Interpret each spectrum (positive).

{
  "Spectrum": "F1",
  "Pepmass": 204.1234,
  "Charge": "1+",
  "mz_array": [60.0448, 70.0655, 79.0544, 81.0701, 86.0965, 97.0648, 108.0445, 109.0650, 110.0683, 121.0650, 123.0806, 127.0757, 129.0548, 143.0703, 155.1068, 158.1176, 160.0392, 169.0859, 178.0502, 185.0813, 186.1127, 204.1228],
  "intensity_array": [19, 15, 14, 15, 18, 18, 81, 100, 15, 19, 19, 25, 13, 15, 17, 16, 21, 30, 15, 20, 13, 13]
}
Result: Composition C9H18NO4+; not identified further. Elutes at 44 s.
Peak assignments: 204.1228 C9H18NO4+ precursor; 186.1127 C9H16NO3+ (loss of H2O); 169.0859 C9H13O3+ (loss of H2O + NH3); 158.1176 C8H16NO2+ (loss of CH2O2); 143.0703 C7H11O3+ (loss of C2H7NO); 129.0548 C6H9O3+ (loss of C3H9NO); 127.0757 C7H11O2+ (loss of C2H7NO2); 123.0806 C8H11O+ (loss of CH7NO3); 121.0650 C8H9O+ (loss of CH9NO3); 109.0650 C7H9O+ (loss of C2H9NO3); 97.0648 C6H9O+ (loss of C3H9NO3); 81.0701 C6H9+ (loss of C3H9NO4); 79.0544 C6H7+ (loss of C3H11NO4)

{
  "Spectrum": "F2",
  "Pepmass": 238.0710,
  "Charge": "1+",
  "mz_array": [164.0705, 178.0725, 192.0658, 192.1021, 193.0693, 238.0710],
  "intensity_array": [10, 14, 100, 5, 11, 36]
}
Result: Ion C11H12NO5+, likely [M+H]+ of C11H11NO5; structure open. Elutes at 45 s.
Peak assignments: 238.0710 C11H12NO5+ precursor; 192.0658 C10H10NO3+ (loss of CH2O2); 164.0705 C9H10NO2+ (loss of C2H2O3)

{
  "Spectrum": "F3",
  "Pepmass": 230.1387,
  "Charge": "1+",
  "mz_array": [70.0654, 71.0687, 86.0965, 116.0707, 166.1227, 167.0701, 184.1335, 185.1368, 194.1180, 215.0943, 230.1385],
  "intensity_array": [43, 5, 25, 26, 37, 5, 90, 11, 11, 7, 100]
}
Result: Ion C11H20NO4+, likely [M+H]+ of C11H19NO4; structure open. Class: Carboxylic acids and derivatives. Elutes at 46 s.
Peak assignments: 230.1385 C11H20NO4+ precursor; 194.1180 C11H16NO2+ (loss of 2 H2O); 184.1335 C10H18NO2+ (loss of CH2O2); 167.0701 C9H11O3+ (loss of C2H9NO); 166.1227 C10H16NO+ (loss of CH2O2 + H2O); 116.0707 C5H10NO2+ (loss of C6H10O2); 86.0965 C5H12N+ (loss of C6H8O4); 70.0654 C4H8N+ (loss of C7H12O4)

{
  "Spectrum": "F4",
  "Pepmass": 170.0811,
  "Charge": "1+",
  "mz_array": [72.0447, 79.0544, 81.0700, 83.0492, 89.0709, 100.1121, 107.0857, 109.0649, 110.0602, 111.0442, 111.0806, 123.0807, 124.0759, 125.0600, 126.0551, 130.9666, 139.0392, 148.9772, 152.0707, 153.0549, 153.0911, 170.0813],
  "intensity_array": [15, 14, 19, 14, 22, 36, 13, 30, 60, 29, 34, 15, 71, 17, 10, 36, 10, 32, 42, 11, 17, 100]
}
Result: Ion C8H12NO3+, likely [M+H]+ of C8H11NO3; structure open. Elutes at 49 s.
Peak assignments: 170.0813 C8H12NO3+ precursor; 153.0549 C8H9O3+ (loss of NH3); 152.0707 C8H10NO2+ (loss of H2O); 139.0392 C7H7O3+ (loss of CH5N); 126.0551 C6H8NO2+ (loss of C2H4O); 125.0600 C7H9O2+ (loss of CH3NO); 124.0759 C7H10NO+ (loss of CH2O2); 111.0806 C7H11O+ (loss of CHNO2); 111.0442 C6H7O2+ (loss of C2H5NO); 110.0602 C6H8NO+ (loss of C2H4O2); 109.0649 C7H9O+ (loss of CH3NO2); 83.0492 C5H7O+ (loss of C3H5NO2); 81.0700 C6H9+ (loss of C2H3NO3); 79.0544 C6H7+ (loss of C2H5NO3); 72.0447 C3H6NO+ (loss of C5H6O2)

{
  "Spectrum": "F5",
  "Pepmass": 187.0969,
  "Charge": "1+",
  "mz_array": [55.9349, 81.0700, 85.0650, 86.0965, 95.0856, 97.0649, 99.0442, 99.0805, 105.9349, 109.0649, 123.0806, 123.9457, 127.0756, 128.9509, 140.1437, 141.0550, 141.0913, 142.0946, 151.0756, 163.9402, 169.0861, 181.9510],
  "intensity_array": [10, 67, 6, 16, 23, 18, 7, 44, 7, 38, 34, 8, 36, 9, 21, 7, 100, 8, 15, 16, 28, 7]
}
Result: Formula only (level 4): C9H14O4, [M+H]+. Elutes at 50 s.
Peak assignments: 169.0861 C9H13O3+ (loss of H2O); 151.0756 C9H11O2+ (loss of 2 H2O); 141.0913 C8H13O2+ (loss of CH2O2); 141.0550 C7H9O3+ (loss of C2H6O); 127.0756 C7H11O2+ (loss of C2H4O2); 123.0806 C8H11O+ (loss of CH2O2 + H2O); 109.0649 C7H9O+ (loss of C2H6O3); 99.0805 C6H11O+ (loss of C3H4O3); 99.0442 C5H7O2+ (loss of C4H8O2); 97.0649 C6H9O+ (loss of C3H6O3); 95.0856 C7H11+ (loss of C2H4O4); 85.0650 C5H9O+ (loss of C4H6O3); 81.0700 C6H9+ (loss of C3H6O4)

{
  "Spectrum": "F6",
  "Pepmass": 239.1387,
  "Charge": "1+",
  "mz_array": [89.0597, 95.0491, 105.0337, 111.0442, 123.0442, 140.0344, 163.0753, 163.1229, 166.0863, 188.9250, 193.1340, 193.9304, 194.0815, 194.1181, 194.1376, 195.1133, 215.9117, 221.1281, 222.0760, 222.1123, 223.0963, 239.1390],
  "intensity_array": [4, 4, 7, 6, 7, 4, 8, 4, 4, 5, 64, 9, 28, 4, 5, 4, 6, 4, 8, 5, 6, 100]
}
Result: Composition C12H19N2O3+; not identified further. Elutes at 51 s.
Peak assignments: 239.1390 C12H19N2O3+ precursor; 222.1123 C12H16NO3+ (loss of NH3); 221.1281 C12H17N2O2+ (loss of H2O); 195.1133 C10H15N2O2+ (loss of C2H4O); 194.1181 C11H16NO2+ (loss of CH3NO); 194.0815 C10H12NO3+ (loss of C2H7N); 193.1340 C11H17N2O+ (loss of CH2O2); 166.0863 C9H12NO2+ (loss of C3H7NO); 163.1229 C10H15N2+ (loss of C2H4O3); 163.0753 C10H11O2+ (loss of C2H8N2O); 140.0344 C6H6NO3+ (loss of C6H13N); 123.0442 C7H7O2+ (loss of C5H12N2O); 111.0442 C6H7O2+ (loss of C6H12N2O); 105.0337 C7H5O+ (loss of C5H14N2O2); 95.0491 C6H7O+ (loss of C6H12N2O2)

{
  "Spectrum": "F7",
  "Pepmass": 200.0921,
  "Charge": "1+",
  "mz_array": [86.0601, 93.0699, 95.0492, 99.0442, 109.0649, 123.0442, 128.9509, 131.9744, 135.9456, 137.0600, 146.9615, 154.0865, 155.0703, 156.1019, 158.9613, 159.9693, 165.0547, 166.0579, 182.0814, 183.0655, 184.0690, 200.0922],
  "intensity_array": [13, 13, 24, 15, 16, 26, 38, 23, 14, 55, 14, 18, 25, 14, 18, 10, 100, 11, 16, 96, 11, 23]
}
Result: Composition C9H14NO4+; not identified further. Elutes at 52 s.
Peak assignments: 200.0922 C9H14NO4+ precursor; 183.0655 C9H11O4+ (loss of NH3); 182.0814 C9H12NO3+ (loss of H2O); 165.0547 C9H9O3+ (loss of H2O + NH3); 156.1019 C8H14NO2+ (loss of CO2); 155.0703 C8H11O3+ (loss of CH3NO); 154.0865 C8H12NO2+ (loss of CH2O2); 137.0600 C8H9O2+ (loss of CH5NO2); 123.0442 C7H7O2+ (loss of C2H7NO2); 109.0649 C7H9O+ (loss of C2H5NO3); 99.0442 C5H7O2+ (loss of C4H7NO2); 95.0492 C6H7O+ (loss of C3H7NO3); 93.0699 C7H9+ (loss of C2H5NO4); 86.0601 C4H8NO+ (loss of C5H6O3)

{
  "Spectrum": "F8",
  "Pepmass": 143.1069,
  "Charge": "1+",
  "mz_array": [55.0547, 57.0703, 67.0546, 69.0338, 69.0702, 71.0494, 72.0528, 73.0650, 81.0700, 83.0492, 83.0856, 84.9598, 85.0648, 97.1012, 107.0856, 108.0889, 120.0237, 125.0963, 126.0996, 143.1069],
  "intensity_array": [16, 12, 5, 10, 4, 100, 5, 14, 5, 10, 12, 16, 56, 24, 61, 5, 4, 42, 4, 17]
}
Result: Composition C8H15O2+; not identified further. Elutes at 53 s.
Peak assignments: 143.1069 C8H15O2+ precursor; 125.0963 C8H13O+ (loss of H2O); 107.0856 C8H11+ (loss of 2 H2O); 97.1012 C7H13+ (loss of CH2O2); 85.0648 C5H9O+ (loss of C3H6O); 83.0856 C6H11+ (loss of C2H4O2); 83.0492 C5H7O+ (loss of C3H8O); 81.0700 C6H9+ (loss of C2H6O2); 73.0650 C4H9O+ (loss of C4H6O); 71.0494 C4H7O+ (loss of C4H8O); 69.0702 C5H9+ (loss of C3H6O2); 69.0338 C4H5O+ (loss of C4H10O); 67.0546 C5H7+ (loss of C3H8O2); 57.0703 C4H9+ (loss of C4H6O2); 55.0547 C4H7+ (loss of C4H8O2)

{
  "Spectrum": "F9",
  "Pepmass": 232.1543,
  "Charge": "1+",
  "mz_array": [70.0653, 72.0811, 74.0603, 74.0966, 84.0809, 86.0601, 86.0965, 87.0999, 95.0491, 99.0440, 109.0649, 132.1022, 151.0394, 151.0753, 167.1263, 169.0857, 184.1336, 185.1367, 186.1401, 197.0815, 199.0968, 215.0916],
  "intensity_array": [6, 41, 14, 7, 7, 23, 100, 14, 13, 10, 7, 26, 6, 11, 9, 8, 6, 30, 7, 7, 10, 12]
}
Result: Composition C11H22NO4+; not identified further. Class: Carboxylic acids and derivatives. Elutes at 56 s.
Peak assignments: 184.1336 C10H18NO2+ (loss of CH4O2); 169.0857 C9H13O3+ (loss of C2H9NO); 151.0753 C9H11O2+ (loss of C2H11NO2); 132.1022 C6H14NO2+ (loss of C5H8O2); 109.0649 C7H9O+ (loss of C4H13NO3); 99.0440 C5H7O2+ (loss of C6H15NO2); 95.0491 C6H7O+ (loss of C5H15NO3); 86.0965 C5H12N+ (loss of C6H10O4); 86.0601 C4H8NO+ (loss of C7H14O3); 84.0809 C5H10N+ (loss of C6H12O4); 74.0966 C4H12N+ (loss of C7H10O4); 74.0603 C3H8NO+ (loss of C8H14O3); 72.0811 C4H10N+ (loss of C7H12O4); 70.0653 C4H8N+ (loss of C7H14O4)

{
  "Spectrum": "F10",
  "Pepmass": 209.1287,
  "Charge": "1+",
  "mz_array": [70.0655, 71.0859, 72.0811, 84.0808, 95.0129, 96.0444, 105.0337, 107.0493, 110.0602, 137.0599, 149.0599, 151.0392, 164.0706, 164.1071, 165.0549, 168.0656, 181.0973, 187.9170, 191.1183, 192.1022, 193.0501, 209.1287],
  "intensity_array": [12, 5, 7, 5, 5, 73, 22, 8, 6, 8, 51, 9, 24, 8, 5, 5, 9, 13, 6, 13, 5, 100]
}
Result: Composition C11H17N2O2+; not identified further. Elutes at 57 s.
Peak assignments: 209.1287 C11H17N2O2+ precursor; 192.1022 C11H14NO2+ (loss of NH3); 191.1183 C11H15N2O+ (loss of H2O); 181.0973 C9H13N2O2+ (loss of C2H4); 164.1071 C10H14NO+ (loss of CH3NO); 164.0706 C9H10NO2+ (loss of C2H7N); 149.0599 C9H9O2+ (loss of C2H8N2); 137.0599 C8H9O2+ (loss of C3H8N2); 110.0602 C6H8NO+ (loss of C5H9NO); 107.0493 C7H7O+ (loss of C4H10N2O); 105.0337 C7H5O+ (loss of C4H12N2O); 96.0444 C5H6NO+ (loss of C6H11NO); 95.0129 C5H3O2+ (loss of C6H14N2); 84.0808 C5H10N+ (loss of C6H7NO2); 72.0811 C4H10N+ (loss of C7H7NO2); 71.0859 C5H11+ (loss of C6H6N2O2); 70.0655 C4H8N+ (loss of C7H9NO2)

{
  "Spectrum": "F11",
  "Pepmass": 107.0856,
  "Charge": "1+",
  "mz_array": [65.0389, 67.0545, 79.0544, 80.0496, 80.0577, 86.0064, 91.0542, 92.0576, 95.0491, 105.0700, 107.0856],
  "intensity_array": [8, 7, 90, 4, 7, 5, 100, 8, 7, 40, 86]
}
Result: Composition C8H11+; not identified further. Elutes at 57 s.
Peak assignments: 107.0856 C8H11+ precursor; 91.0542 C7H7+ (loss of CH4); 79.0544 C6H7+ (loss of C2H4); 67.0545 C5H7+ (loss of C3H4); 65.0389 C5H5+ (loss of C3H6)
Possible structures for C8H12O [M+H-H2O]+ (probability): 2,5-dimethylcyclohexa-2,4-dien-1-ol, CC1=CC=C(C)C(O)C1 7%; 1,5-dimethylcyclohexa-2,4-dien-1-ol, CC1=CC=CC(C)(O)C1 6%; 1,4-dimethylcyclohexa-2,4-dien-1-ol, CC1=CCC(C)(O)C=C1 5%; other 82%

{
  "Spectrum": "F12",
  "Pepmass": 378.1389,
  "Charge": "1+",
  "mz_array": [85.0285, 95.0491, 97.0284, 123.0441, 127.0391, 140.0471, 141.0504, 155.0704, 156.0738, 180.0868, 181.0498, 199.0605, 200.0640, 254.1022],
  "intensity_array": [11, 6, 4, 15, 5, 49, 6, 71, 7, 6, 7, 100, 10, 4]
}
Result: Glucosyringic acid, COc1cc(C(=O)O)cc(OC)c1OC1OC(CO)C(O)C(O)C1O or a close isomer (C15H20O10, [M+NH4]+). Class: Tannins. Elutes at 57 s.
Peak assignments: 254.1022 C12H16NO5+ (loss of C3H8O5); 199.0605 C9H11O5+ (loss of C6H13NO5); 181.0498 C9H9O4+ (loss of C6H15NO6); 180.0868 C6H14NO5+ (loss of C9H10O5); 155.0704 C8H11O3+; 140.0471 C7H8O3+•; 127.0391 C6H7O3+; 123.0441 C7H7O2+; 97.0284 C5H5O2+; 95.0491 C6H7O+; 85.0285 C4H5O2+
Possible structures for C15H20O10 [M+NH4]+ (probability): Glucosyringic acid, COc1cc(C(=O)O)cc(OC)c1OC1OC(CO)C(O)C(O)C1O 40%; Benzoic acid + 1O, 2MeO, O-Hex, COc1cc(C(=O)OC2OC(CO)C(O)C(O)C2O)cc(OC)c1O 12%; other 48%

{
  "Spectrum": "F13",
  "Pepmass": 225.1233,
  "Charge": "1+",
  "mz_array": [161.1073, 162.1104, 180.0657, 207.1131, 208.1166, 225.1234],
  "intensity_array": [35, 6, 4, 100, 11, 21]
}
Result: Ion C11H17N2O3+, likely [M+H]+ of C11H16N2O3; structure open. Elutes at 58 s.
Peak assignments: 225.1234 C11H17N2O3+ precursor; 207.1131 C11H15N2O2+ (loss of H2O); 180.0657 C9H10NO3+ (loss of C2H7N); 161.1073 C10H13N2+ (loss of CH2O2 + H2O)

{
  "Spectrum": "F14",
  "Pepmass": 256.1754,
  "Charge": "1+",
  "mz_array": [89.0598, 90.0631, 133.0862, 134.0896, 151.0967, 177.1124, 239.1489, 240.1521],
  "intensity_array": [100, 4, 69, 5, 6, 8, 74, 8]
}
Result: C10H22O6, seen as [M+NH4]+; assigned to pentaethylene glycol, OCCOCCOCCOCCOCCO. Class: Organooxygen compounds. Elutes at 58 s.
Peak assignments: 239.1489 C10H23O6+ (loss of NH3); 177.1124 C8H17O4+ from *CCOCCOCCOCCO; 151.0967 C6H15O4+ from *OCCOCCOCCO; 133.0862 C6H13O3+ from *CCOCCOCCO; 89.0598 C4H9O2+ from *CCOCCO
Possible structures for C10H22O6 [M+NH4]+ (probability): pentaethylene glycol, OCCOCCOCCOCCOCCO 91%; other 9%

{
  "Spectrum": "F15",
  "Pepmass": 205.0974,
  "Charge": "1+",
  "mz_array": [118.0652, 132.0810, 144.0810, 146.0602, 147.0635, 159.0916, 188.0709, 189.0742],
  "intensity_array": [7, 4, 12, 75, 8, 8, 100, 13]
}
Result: [M+H]+, C11H12N2O2, c1ccc2[nH]cc(CC(N)C(=O)O)c2c1, Tryptophan [level 2] The spectrum does not separate it from O=C(O)CNCc1c[nH]c2ccccc12. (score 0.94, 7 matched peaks). Elutes at 61 s.
Peak assignments: 188.0709 C11H10NO2+ (loss of NH3); 159.0916 C10H11N2+ (loss of CH2O2); 146.0602 C9H8NO+ (loss of C2H5NO); 144.0810 C10H10N+ (loss of CH3NO2); 132.0810 C9H10N+ (loss of C2H3NO2); 118.0652 C8H8N+ (loss of C3H5NO2)

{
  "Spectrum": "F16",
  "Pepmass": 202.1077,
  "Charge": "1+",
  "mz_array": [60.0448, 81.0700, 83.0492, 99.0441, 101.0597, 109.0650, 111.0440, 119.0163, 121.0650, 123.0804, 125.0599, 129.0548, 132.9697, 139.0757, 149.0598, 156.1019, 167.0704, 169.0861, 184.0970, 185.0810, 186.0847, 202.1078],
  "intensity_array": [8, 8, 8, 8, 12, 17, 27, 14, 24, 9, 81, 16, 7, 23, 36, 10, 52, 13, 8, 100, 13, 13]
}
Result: Composition C9H16NO4+; not identified further. Elutes at 64 s.
Peak assignments: 202.1078 C9H16NO4+ precursor; 185.0810 C9H13O4+ (loss of NH3); 184.0970 C9H14NO3+ (loss of H2O); 167.0704 C9H11O3+ (loss of H2O + NH3); 156.1019 C8H14NO2+ (loss of CH2O2); 149.0598 C9H9O2+ (loss of 2 H2O + NH3); 139.0757 C8H11O2+ (loss of CH5NO2); 129.0548 C6H9O3+ (loss of C3H7NO); 125.0599 C7H9O2+ (loss of C2H7NO2); 123.0804 C8H11O+ (loss of CH5NO3); 121.0650 C8H9O+ (loss of CH7NO3); 111.0440 C6H7O2+ (loss of C3H9NO2); 109.0650 C7H9O+ (loss of C2H7NO3); 101.0597 C5H9O2+ (loss of C4H7NO2); 99.0441 C5H7O2+ (loss of C4H9NO2); 83.0492 C5H7O+ (loss of C4H9NO3); 81.0700 C6H9+ (loss of C3H7NO4)

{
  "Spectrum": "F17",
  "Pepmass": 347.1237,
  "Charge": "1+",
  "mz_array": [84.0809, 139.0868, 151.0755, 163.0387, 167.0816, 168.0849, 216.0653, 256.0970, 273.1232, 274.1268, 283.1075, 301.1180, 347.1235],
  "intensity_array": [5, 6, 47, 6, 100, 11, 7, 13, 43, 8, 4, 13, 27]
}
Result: Ion C17H19N2O6+, likely [M+H]+ of C17H18N2O6; structure open. Elutes at 66 s.
Peak assignments: 347.1235 C17H19N2O6+ precursor; 301.1180 C16H17N2O4+ (loss of CH2O2); 283.1075 C16H15N2O3+ (loss of CH2O2 + H2O); 273.1232 C15H17N2O3+ (loss of C2H2O3); 256.0970 C15H14NO3+ (loss of C2H5NO3); 216.0653 C12H10NO3+ (loss of C5H9NO3); 167.0816 C8H11N2O2+ (loss of C9H8O4); 163.0387 C9H7O3+ (loss of C8H12N2O3); 151.0755 C9H11O2+ (loss of C8H8N2O4); 139.0868 C7H11N2O+; 84.0809 C5H10N+

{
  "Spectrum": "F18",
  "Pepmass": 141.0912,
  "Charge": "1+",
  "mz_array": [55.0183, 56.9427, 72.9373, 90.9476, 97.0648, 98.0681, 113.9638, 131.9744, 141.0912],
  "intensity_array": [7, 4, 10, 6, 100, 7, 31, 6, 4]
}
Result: Composition C8H13O2+; not identified further. Elutes at 68 s.
Peak assignments: 141.0912 C8H13O2+ precursor; 97.0648 C6H9O+ (loss of C2H4O); 55.0183 C3H3O+ (loss of C5H10O)
Possible structures for C8H12O2 [M+H]+ (probability): ethenyl hex-2-enoate, C=COC(=O)C=CCCC 23%; 6-ethenoxyhex-1-en-3-one, C=COCCCC(=O)C=C 7%; CCCC=CC(=O)CC=O (in silico) 5%; 5-oxooct-6-enal, CC=CC(=O)CCCC=O 4%; ethenyl 4-methylpent-2-enoate, C=COC(=O)C=CC(C)C 4%; other 57%

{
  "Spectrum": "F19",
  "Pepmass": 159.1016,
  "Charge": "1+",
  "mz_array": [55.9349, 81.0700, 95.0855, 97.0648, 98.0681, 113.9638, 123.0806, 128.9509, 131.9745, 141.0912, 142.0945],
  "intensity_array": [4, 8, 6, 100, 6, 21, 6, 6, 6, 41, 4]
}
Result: Ion C8H15O3+, likely [M+H]+ of C8H14O3; structure open. Elutes at 68 s.
Peak assignments: 141.0912 C8H13O2+ (loss of H2O); 123.0806 C8H11O+ (loss of 2 H2O); 97.0648 C6H9O+ (loss of C2H6O2); 95.0855 C7H11+ (loss of CH2O2 + H2O); 81.0700 C6H9+ (loss of C2H6O3)

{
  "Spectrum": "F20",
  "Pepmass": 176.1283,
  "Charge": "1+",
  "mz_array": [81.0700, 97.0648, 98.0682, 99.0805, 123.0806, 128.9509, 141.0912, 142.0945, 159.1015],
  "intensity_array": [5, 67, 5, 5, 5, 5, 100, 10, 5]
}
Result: Ion C8H18NO3+, likely [M+NH4]+ of C8H14O3; structure open. Elutes at 69 s.
Peak assignments: 159.1015 C8H15O3+ (loss of NH3); 141.0912 C8H13O2+ (loss of H2O + NH3); 123.0806 C8H11O+ (loss of 2 H2O + NH3); 99.0805 C6H11O+ (loss of C2H7NO2); 97.0648 C6H9O+ (loss of C2H9NO2); 81.0700 C6H9+ (loss of C2H9NO3)
Possible structures for C8H14O3 [M+NH4]+ (probability): 5-ethyl-5-[(1R)-1-hydroxyethyl]oxolan-2-one, CCC1(C(C)O)CCC(=O)O1 5%; 4-ethyl-5-oxohexanoic acid, CCC(CCC(=O)O)C(C)=O 5%; 6-(1-hydroxyethyl)-5-methyloxan-2-one, CC(O)C1OC(=O)CCC1C 4%; other 86%

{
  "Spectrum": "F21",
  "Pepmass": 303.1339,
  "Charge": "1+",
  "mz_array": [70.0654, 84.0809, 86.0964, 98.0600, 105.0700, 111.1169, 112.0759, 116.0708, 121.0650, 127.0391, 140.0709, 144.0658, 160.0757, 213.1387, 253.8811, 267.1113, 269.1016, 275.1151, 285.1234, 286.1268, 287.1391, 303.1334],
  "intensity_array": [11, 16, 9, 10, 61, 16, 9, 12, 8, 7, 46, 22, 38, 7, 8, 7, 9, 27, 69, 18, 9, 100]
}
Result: Ion C16H19N2O4+, likely [M+H]+ of C16H18N2O4; structure open. Elutes at 70 s.
Peak assignments: 303.1334 C16H19N2O4+ precursor; 285.1234 C16H17N2O3+ (loss of H2O); 275.1151 C15H17NO4+•; 213.1387 C14H17N2+ (loss of C2H2O4); 160.0757 C10H10NO+ (loss of C6H9NO3); 144.0658 C6H10NO3+ (loss of C10H9NO); 140.0709 C7H10NO2+ (loss of C9H9NO2); 127.0391 C6H7O3+ (loss of C10H12N2O); 121.0650 C8H9O+ (loss of C8H10N2O3); 116.0708 C5H10NO2+ (loss of C11H9NO2); 112.0759 C6H10NO+ (loss of C10H9NO3); 111.1169 C8H15+ (loss of C8H4N2O4); 105.0700 C8H9+ (loss of C8H10N2O4); 98.0600 C5H8NO+; 86.0964 C5H12N+; 84.0809 C5H10N+; 70.0654 C4H8N+

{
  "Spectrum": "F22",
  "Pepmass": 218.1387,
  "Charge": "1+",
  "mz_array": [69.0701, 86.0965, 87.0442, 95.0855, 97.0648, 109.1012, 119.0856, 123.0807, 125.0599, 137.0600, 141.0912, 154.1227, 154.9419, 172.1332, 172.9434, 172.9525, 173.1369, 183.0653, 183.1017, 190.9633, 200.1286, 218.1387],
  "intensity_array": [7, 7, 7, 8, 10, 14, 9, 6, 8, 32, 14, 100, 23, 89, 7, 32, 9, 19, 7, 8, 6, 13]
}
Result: Composition C10H20NO4+; not identified further. Class: Carboxylic acids and derivatives. Elutes at 71 s.
Peak assignments: 218.1387 C10H20NO4+ precursor; 200.1286 C10H18NO3+ (loss of H2O); 183.1017 C10H15O3+ (loss of H2O + NH3); 172.1332 C9H18NO2+ (loss of CH2O2); 154.1227 C9H16NO+ (loss of CH2O2 + H2O); 141.0912 C8H13O2+ (loss of C2H7NO2); 137.0600 C8H9O2+ (loss of C2H11NO2); 125.0599 C7H9O2+ (loss of C3H11NO2); 123.0807 C8H11O+ (loss of C2H9NO3); 119.0856 C9H11+ (loss of CH9NO4); 109.1012 C8H13+ (loss of C2H7NO4); 97.0648 C6H9O+ (loss of C4H11NO3); 95.0855 C7H11+ (loss of C3H9NO4); 87.0442 C4H7O2+ (loss of C6H13NO2); 86.0965 C5H12N+ (loss of C5H8O4); 69.0701 C5H9+ (loss of C5H11NO4)

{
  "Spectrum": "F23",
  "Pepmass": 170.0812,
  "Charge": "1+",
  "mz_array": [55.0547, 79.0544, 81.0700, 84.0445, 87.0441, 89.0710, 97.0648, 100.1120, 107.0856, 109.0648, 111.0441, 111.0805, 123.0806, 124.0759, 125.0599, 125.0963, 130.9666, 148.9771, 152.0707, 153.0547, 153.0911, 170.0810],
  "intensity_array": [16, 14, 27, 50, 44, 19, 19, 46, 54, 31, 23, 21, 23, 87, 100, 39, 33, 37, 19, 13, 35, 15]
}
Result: Composition C8H12NO3+; not identified further. Elutes at 72 s.
Peak assignments: 170.0810 C8H12NO3+ precursor; 153.0547 C8H9O3+ (loss of NH3); 152.0707 C8H10NO2+ (loss of H2O); 125.0599 C7H9O2+ (loss of CH3NO); 124.0759 C7H10NO+ (loss of CH2O2); 111.0805 C7H11O+ (loss of CHNO2); 111.0441 C6H7O2+ (loss of C2H5NO); 109.0648 C7H9O+ (loss of CH3NO2); 97.0648 C6H9O+ (loss of C2H3NO2); 87.0441 C4H7O2+ (loss of C4H5NO); 84.0445 C4H6NO+ (loss of C4H6O2); 81.0700 C6H9+ (loss of C2H3NO3); 79.0544 C6H7+ (loss of C2H5NO3); 55.0547 C4H7+ (loss of C4H5NO3)

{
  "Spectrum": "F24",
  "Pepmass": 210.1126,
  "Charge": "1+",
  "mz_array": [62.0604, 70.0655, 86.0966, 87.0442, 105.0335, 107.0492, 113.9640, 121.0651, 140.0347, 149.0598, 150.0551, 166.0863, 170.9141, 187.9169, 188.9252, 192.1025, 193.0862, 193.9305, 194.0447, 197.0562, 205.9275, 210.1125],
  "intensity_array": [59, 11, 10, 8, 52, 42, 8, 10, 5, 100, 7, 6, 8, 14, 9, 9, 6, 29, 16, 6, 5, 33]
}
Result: Composition C11H16NO3+; not identified further. Elutes at 73 s.
Peak assignments: 210.1125 C11H16NO3+ precursor; 193.0862 C11H13O3+ (loss of NH3); 192.1025 C11H14NO2+ (loss of H2O); 166.0863 C9H12NO2+ (loss of C2H4O); 150.0551 C8H8NO2+ (loss of C3H8O); 149.0598 C9H9O2+ (loss of C2H7NO); 140.0347 C6H6NO3+ (loss of C5H10); 121.0651 C8H9O+ (loss of C3H7NO2); 107.0492 C7H7O+ (loss of C4H9NO2); 105.0335 C7H5O+ (loss of C4H11NO2); 87.0442 C4H7O2+ (loss of C7H9NO); 86.0966 C5H12N+ (loss of C6H4O3); 70.0655 C4H8N+ (loss of C7H8O3); 62.0604 C2H8NO+ (loss of C9H8O2)
Possible structures for C11H15NO3 [M+H]+ (probability): NCCOC(=O)CCc1ccccc1O 6%; N-(2-hydroxyethyl)-3-(4-hydroxyphenyl)propanamide, O=C(CCc1ccc(O)cc1)NCCO 5%; N-(2-hydroxyethyl)-3-(2-hydroxyphenyl)propanamide, O=C(CCc1ccccc1O)NCCO 4%; other 85%

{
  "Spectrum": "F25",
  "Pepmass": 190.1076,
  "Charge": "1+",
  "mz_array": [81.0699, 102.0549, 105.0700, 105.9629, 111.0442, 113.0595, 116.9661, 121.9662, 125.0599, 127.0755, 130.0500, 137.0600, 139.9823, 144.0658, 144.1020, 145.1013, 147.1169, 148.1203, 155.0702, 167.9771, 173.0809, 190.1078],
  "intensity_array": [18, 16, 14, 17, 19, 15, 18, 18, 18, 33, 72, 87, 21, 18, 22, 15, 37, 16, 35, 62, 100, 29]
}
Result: Composition C8H16NO4+; not identified further. Elutes at 74 s.
Peak assignments: 190.1078 C8H16NO4+ precursor; 173.0809 C8H13O4+ (loss of NH3); 155.0702 C8H11O3+ (loss of H2O + NH3); 144.1020 C7H14NO2+ (loss of CH2O2); 144.0658 C6H10NO3+ (loss of C2H6O); 137.0600 C8H9O2+ (loss of 2 H2O + NH3); 130.0500 C5H8NO3+ (loss of C3H8O); 127.0755 C7H11O2+ (loss of CH5NO2); 125.0599 C7H9O2+ (loss of CH7NO2); 113.0595 C6H9O2+ (loss of C2H7NO2); 111.0442 C6H7O2+ (loss of C2H9NO2); 102.0549 C4H8NO2+ (loss of C4H8O2); 81.0699 C6H9+ (loss of C2H7NO4)
Possible structures for C8H12O4 [M+NH4]+ (probability): CC1(O)CC2CC(=O)OC2C1O 10%; other 90%

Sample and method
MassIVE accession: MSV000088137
